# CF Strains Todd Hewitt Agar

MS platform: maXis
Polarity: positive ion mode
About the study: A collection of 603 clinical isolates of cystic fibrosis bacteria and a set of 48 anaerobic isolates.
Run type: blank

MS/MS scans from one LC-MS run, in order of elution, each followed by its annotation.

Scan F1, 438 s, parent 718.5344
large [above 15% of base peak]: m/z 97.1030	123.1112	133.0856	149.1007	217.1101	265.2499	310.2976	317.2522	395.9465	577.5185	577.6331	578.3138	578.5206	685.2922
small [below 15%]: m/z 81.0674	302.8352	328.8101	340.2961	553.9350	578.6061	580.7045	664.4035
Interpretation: [M+H]+ of PE 34:1, C39H76NO8P (rule-based lipid annotation).

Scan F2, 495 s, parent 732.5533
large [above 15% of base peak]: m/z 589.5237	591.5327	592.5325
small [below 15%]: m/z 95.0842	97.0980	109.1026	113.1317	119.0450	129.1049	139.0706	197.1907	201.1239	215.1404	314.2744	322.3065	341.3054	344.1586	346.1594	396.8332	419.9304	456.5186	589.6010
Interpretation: [M+H]+ of PE 35:1, C40H78NO8P (rule-based lipid annotation).

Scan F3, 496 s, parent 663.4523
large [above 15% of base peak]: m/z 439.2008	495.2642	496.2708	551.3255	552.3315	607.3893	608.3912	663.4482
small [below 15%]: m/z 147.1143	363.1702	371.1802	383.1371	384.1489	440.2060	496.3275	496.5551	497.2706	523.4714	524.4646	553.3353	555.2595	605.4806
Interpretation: C42H63O4P, [M+H]+: Tris(2,4-di-tert-butylphenyl)phosphate or an isomer (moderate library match). CC(C)(C)c1cc(C(C)(C)C)ccc1OP(=O)(Oc1ccc(C(C)(C)C)cc1C(C)(C)C)Oc1ccc(C(C)(C)C)cc1C(C)(C)C

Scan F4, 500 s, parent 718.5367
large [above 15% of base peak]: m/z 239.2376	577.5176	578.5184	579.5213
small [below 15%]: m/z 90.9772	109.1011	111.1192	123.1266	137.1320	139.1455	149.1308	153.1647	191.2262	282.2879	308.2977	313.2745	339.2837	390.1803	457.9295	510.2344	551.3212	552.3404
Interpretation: Fragments are those of a phosphatidylethanolamine. Mass fits PE 34:1, C39H76NO8P, as [M+H]+.

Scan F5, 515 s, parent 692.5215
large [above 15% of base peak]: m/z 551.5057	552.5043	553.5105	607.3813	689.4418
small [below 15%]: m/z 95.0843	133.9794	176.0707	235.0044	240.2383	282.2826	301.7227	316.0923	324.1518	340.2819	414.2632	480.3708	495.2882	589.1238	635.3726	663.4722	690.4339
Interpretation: phosphatidylethanolamine; PE 32:0; C37H74NO8P; [M+H]+.

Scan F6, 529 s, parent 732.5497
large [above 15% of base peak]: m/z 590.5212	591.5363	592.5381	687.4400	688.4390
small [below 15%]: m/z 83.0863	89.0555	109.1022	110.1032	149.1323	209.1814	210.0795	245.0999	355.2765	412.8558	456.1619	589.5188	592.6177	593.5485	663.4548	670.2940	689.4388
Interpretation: PE 35:1, C40H78NO8P, [M+H]+; phosphatidylethanolamine by its class-specific fragments. Sum composition; the individual chains are not resolved.

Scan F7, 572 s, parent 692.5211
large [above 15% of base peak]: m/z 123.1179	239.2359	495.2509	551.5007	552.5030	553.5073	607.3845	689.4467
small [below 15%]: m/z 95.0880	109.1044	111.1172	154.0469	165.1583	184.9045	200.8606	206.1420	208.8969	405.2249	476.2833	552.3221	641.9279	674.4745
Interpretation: Lipid: PE 32:0 (C37H74NO8P, [M+H]+). Sum composition; the individual chains are not resolved.

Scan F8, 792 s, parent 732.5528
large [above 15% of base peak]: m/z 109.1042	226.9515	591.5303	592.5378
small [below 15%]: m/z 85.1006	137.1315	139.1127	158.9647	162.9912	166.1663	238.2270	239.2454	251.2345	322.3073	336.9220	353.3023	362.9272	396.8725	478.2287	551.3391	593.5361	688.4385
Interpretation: Likely formula C40H78NO8P ([M+H]+, ion C40H79NO8P+). Class: Glycerophospholipids. Confidence 0.90.
